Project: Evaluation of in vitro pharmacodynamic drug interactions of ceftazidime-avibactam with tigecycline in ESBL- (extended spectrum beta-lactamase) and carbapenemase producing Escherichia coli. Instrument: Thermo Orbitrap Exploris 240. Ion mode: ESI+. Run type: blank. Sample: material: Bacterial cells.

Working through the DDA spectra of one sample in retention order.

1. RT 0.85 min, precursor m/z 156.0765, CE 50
strong (>30%): 110.071 [C5H8N3+ loss of CH2O2]
medium (5-30%): 60.057 81.996 83.060 [C4H7N2+ loss of C2H3NO2]
Likely formula C6H9N3O2 ([M+H]+, ion C6H10N3O2+). Confidence 1.00.
Candidates for C6H9N3O2 [M+H]+, with the chance of each: 0.45 histidine, NC(Cc1c[nH]cn1)C(=O)O | 0.55 something else

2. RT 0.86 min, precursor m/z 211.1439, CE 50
strong (>30%): 70.065 [C4H8N+ loss of C7H11NO2] 98.060 [C5H8NO+ loss of C6H11NO]
medium (5-30%): 72.081 [C4H10N+ loss of C7H9NO2] 84.044 [C4H6NO+ loss of C7H13NO] 86.096 [C5H12N+ loss of C6H7NO2] 111.055 [C5H7N2O+ loss of C6H12O] 126.055 [C6H8NO2+ loss of C5H11N] 183.149 [C10H19N2O+ loss of CO] 211.143 [C11H19N2O2+ precursor]
The ion is C11H19N2O2+. Confidence 1.00.

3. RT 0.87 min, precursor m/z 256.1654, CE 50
strong (>30%): 72.081 [C4H10N+ loss of C8H12N2O3] 84.081 [C5H10N+ loss of C7H12N2O3] 112.076 [C6H10NO+ loss of C6H12N2O2] 127.087 [C6H11N2O+ loss of C6H11NO2] 211.143 [C11H19N2O2+ loss of CH3NO] 228.172
medium (5-30%): 98.060 [C5H8NO+ loss of C7H14N2O2] 99.092 [C5H11N2+ loss of C7H11NO3] 183.149 [C10H19N2O+ loss of C2H3NO2] 197.128 [C10H17N2O2+ loss of C2H5NO]
The ion is C12H22N3O3+. Likely class: Carboxylic acids and derivatives. Confidence 0.99.

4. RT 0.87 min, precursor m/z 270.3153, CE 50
strong (>30%): 57.070 [C4H9+] 58.073 71.085 [C5H11+ loss of C13H29N]
medium (5-30%): 64.001
The ion is C18H40N+. Likely class: Organonitrogen compounds. Confidence 1.00.

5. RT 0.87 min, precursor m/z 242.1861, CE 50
strong (>30%): 57.070 [C4H9+ loss of C8H15N3O2] 71.086 [C5H11+ loss of C7H13N3O2] 84.081 [C5H10N+ loss of C7H14N2O2] 85.040 [C3H5N2O+ loss of C9H19NO] 86.096 [C5H12N+ loss of C7H12N2O2] 141.102 [C7H13N2O+ loss of C5H11NO] 225.159 [C12H21N2O2+ loss of NH3]
medium (5-30%): 112.076 [C6H10NO+ loss of C6H14N2O] 113.108 [C6H13N2+ loss of C6H11NO2] 197.164 [C11H21N2O+ loss of CH3NO] 205.833 242.189 [C12H24N3O2+ precursor]
Likely formula C12H23N3O2 ([M+H]+, ion C12H24N3O2+). Confidence 0.72.
Candidates for C12H23N3O2 [M+H]+, with the chance of each: 0.34 3-(4-aminobutyl)-6-(2-methylpropyl)piperazine-2,5-dione, CC(C)CC1NC(=O)C(CCCCN)NC1=O | 0.12 3-(4-aminobutyl)-6-[(2S)-butan-2-yl]piperazine-2,5-dione, CCC(C)C1NC(=O)C(CCCCN)NC1=O (in silico) | 0.54 something else

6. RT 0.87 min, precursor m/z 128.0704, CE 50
strong (>30%): 55.054 [C4H7+ loss of C2H3NO2] 70.065 [C4H8N+ loss of C2H2O2] 82.065 [C5H8N+ loss of CH2O2] 100.075 [C5H10NO+ loss of CO] 128.071 [C6H10NO2+ precursor]
medium (5-30%): 84.918 86.060 [C4H8NO+ loss of C2H2O] 105.034
The ion is C6H10NO2+. Confidence 0.99.
Candidates for C6H9NO2 [M+H]+, with the chance of each: 0.21 5,6,7,7a-tetrahydro-3H-pyrrolo[1,2-c][1,3]oxazol-1-one, O=C1OCN2CCCC12 | 0.79 something else

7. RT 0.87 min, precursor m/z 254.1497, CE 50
strong (>30%): 70.065 [C4H8N+ loss of C8H12N2O3] 84.081 [C5H10N+ loss of C7H10N2O3] 125.071 [C6H9N2O+ loss of C6H11NO2] 209.129 [C11H17N2O2+ loss of CH3NO]
medium (5-30%): 78.888 112.076 [C6H10NO+ loss of C6H10N2O2] 154.073 [C7H10N2O2+•] 176.990 183.876 195.112 [C10H15N2O2+ loss of C2H5NO] 226.154 [C11H20N3O2+ loss of CO]
The ion is C12H20N3O3+. Likely class: Carboxylic acids and derivatives. Confidence 0.92.

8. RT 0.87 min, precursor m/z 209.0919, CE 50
strong (>30%): 70.065 [C4H8N+ loss of C6H5NO3] 84.044 [C4H6NO+ loss of C6H7NO2]
medium (5-30%): 125.071 [C6H9N2O+ loss of C4H4O2] 181.097 [C9H13N2O2+ loss of CO]
The ion is C10H13N2O3+. Likely class: Carboxylic acids and derivatives. Confidence 1.00.
Candidates, with the chance of each: 0.21 1,7-diazatricyclo[7.3.0.03,7]dodecane-2,6,8-trione, O=C1C2CCC(=O)N2C(=O)C2CCCN12 as [M+H]+ | 0.10 Cyclo(Pro-Glu), O=C(O)CCC1NC(=O)C2CCCN2C1=O as [M+H-H2O]+ | 0.06 PyroGlu-Pro, O=C1CCC(C(=O)N2CCCC2C(=O)O)N1 as [M+H-H2O]+ | 0.63 something else

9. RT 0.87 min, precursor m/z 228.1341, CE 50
strong (>30%): 70.065 [C4H8N+ loss of C6H10N2O3] 72.081 [C4H10N+ loss of C6H8N2O3] 84.081 [C5H10N+ loss of C5H8N2O3] 99.055 [C4H7N2O+ loss of C6H11NO2] 99.092 [C5H11N2+ loss of C5H7NO3] 112.076 [C6H10NO+ loss of C4H8N2O2] 127.087 [C6H11N2O+ loss of C4H7NO2] 138.127 [C9H16N+ loss of CH2N2O3] 183.112 [C9H15N2O2+ loss of CH3NO] 183.150 211.144
The ion is C10H18N3O3+. This ion alone may not settle the call. Confidence 0.98.

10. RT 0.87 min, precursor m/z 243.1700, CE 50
strong (>30%): 70.065 [C4H8N+ loss of C8H15NO3] 84.045 [C4H6NO+ loss of C8H17NO2] 84.081 [C5H10N+ loss of C7H13NO3] 98.060 [C5H8NO+ loss of C7H15NO2] 98.096 [C6H12N+ loss of C6H11NO3]
medium (5-30%): 86.096 [C5H12N+ loss of C7H11NO3] 126.055 [C6H8NO2+ loss of C6H15NO] 193.158 197.128 [C10H17N2O2+ loss of C2H6O]
The ion is C12H23N2O3+. Confidence 0.96.

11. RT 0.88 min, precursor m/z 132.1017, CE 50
strong (>30%): 57.033 [C3H5O+ loss of C3H9NO] 86.096 [C5H12N+ loss of CH2O2]
medium (5-30%): 41.039 [C3H5+ loss of C3H9NO2] 44.049 [C2H6N+ loss of C4H8O2] 56.049 [C3H6N+ loss of C3H8O2] 58.029 [C2H4NO+ loss of C4H10O] 68.049 [C4H6N+ loss of C2H8O2] 84.044 [C4H6NO+ loss of C2H8O] 86.060 [C4H8NO+ loss of C2H6O]
weak (<5%): 46.029 58.065 69.033 69.070 [C5H9+ loss of CH5NO2] 132.102 [C6H14NO2+ precursor]
The ion is C6H14NO2+. Confidence 1.00.

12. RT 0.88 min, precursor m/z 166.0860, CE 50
strong (>30%): 120.081 [C8H10N+ loss of CH2O2]
medium (5-30%): 103.054 [C8H7+ loss of CH5NO2]
weak (<5%): 107.049 [C7H7O+ loss of C2H5NO]
Phenylalanine, C9H11NO2, [M+H]+, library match (level 2). SMILES NC(Cc1ccccc1)C(=O)O

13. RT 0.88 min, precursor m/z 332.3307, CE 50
strong (>30%): 58.065 [C3H8N+] 91.054 [C7H7+] 332.331 [C23H42N+ precursor]
medium (5-30%): 240.268 [C16H34N+ loss of C7H8]
[M]+ of C23H42N: Benzyl-dimethyl-tetradecylammonium, CCCCCCCCCCCCCC[N+](C)(C)Cc1ccccc1, or an isomer much like it. Likely class: Benzene and substituted derivatives. Confidence 0.97.
Candidates for C23H42N [M]+, with the chance of each: 0.97 Benzyl-dimethyl-tetradecylammonium, CCCCCCCCCCCCCC[N+](C)(C)Cc1ccccc1 | 0.03 something else

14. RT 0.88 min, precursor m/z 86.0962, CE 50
strong (>30%): 44.049 [C2H6N+ loss of C3H6] 86.096 [C5H12N+ precursor]
medium (5-30%): 41.038 [C3H5+ loss of C2H7N] 43.054 [C3H7+ loss of C2H5N] 69.070 [C5H9+ loss of NH3]
weak (<5%): 42.034 [C2H4N+ loss of C3H8] 57.057 58.065 69.033
The ion is C5H12N+. Confidence 1.00.

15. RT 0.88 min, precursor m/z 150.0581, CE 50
strong (>30%): 56.049 [C3H6N+ loss of C2H6O2S] 61.011 [C2H5S+ loss of C3H7NO2] 104.053 [C4H10NS+ loss of CH2O2]
medium (5-30%): 74.024 [C2H4NO2+ loss of C3H8S] 87.026 [C4H7S+ loss of CH5NO2] 102.055 [C4H8NO2+ loss of CH4S] 133.032 [C5H9O2S+ loss of NH3] 150.057 [C5H12NO2S+ precursor]
weak (<5%): 66.091
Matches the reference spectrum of Methionine. Formula C5H11NO2S, ion [M+H]+, structure CSCCC(N)C(=O)O.

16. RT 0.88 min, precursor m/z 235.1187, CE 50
strong (>30%): 70.065 [C4H8N+ loss of C7H7N3O2] 110.071 [C5H8N3+ loss of C6H7NO2] 235.119 [C11H15N4O2+ precursor]
medium (5-30%): 82.052 83.060 [C4H7N2+ loss of C7H8N2O2] 138.066 [C6H8N3O+ loss of C5H7NO] 162.103 [C9H12N3+ loss of C2H3NO2] 166.060 184.050 192.100
C11H14N4O2, seen as [M+H]+. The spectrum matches Cyclo(his-pro), O=C1NC(Cc2cnc[nH]2)C(=O)N2CCCC12 (MSI level 2).

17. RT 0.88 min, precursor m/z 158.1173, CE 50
strong (>30%): 112.112 [C7H14N+ loss of CH2O2] 158.117 [C8H16NO2+ precursor]
medium (5-30%): 44.049 [C2H6N+ loss of C6H10O2] 56.049 [C3H6N+ loss of C5H10O2] 70.065 [C4H8N+ loss of C4H8O2] 84.044 [C4H6NO+ loss of C4H10O] 92.869 102.056 112.076 [C6H10NO+ loss of C2H6O]
Likely formula C8H15NO2 ([M+H]+, ion C8H16NO2+). Confidence 0.83.
Candidates for C8H15NO2 [M+H]+, with the chance of each: 0.15 2-(ethenylamino)-4-methylpentanoic acid, C=CNC(CC(C)C)C(=O)O | 0.09 2-methyl-4-(2-methylpropyl)-1,3-oxazolidin-5-one, CC(C)CC1NC(C)OC1=O | 0.06 2-(pentylideneamino)propanoic acid, CCCCC=NC(C)C(=O)O | 0.05 C=CNC(C(=O)O)C(C)CC (in silico) | 0.65 something else

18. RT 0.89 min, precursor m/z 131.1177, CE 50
strong (>30%): 46.029 [CH4NO+ loss of C5H11N] 69.070 [C5H9+ loss of CH6N2O] 85.048 86.096 [C5H12N+ loss of CH3NO] 103.054 114.091 [C6H12NO+ loss of NH3] 131.118 [C6H15N2O+ precursor]
medium (5-30%): 57.034 [C3H5O+ loss of C3H10N2] 58.029 [C2H4NO+ loss of C4H11N] 72.081 [C4H10N+ loss of C2H5NO] 84.045 85.042 85.084
Likely formula C6H14N2O ([M+H]+, ion C6H15N2O+). Confidence 0.97.
Candidates for C6H14N2O [M+H]+, with the chance of each: 0.45 N-(5-aminopentyl)formamide, NCCCCCNC=O | 0.55 something else

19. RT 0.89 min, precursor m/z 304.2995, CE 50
strong (>30%): 58.065 [C3H8N+] 91.054 [C7H7+] 304.300 [C21H38N+ precursor]
medium (5-30%): 212.237 [C14H30N+ loss of C7H8]
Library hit: Benzododecinium; C21H38N; [M]+; CCCCCCCCCCCC[N+](C)(C)Cc1ccccc1. Chain isomers are possible.

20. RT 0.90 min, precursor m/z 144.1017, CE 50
strong (>30%): 70.065 [C4H8N+ loss of C3H6O2] 98.060 [C5H8NO+ loss of C2H6O] 98.096 [C6H12N+ loss of CH2O2]
medium (5-30%): 55.054 [C4H7+ loss of C3H7NO2] 144.102 [C7H14NO2+ precursor]
The ion is C7H14NO2+. Confidence 1.00.
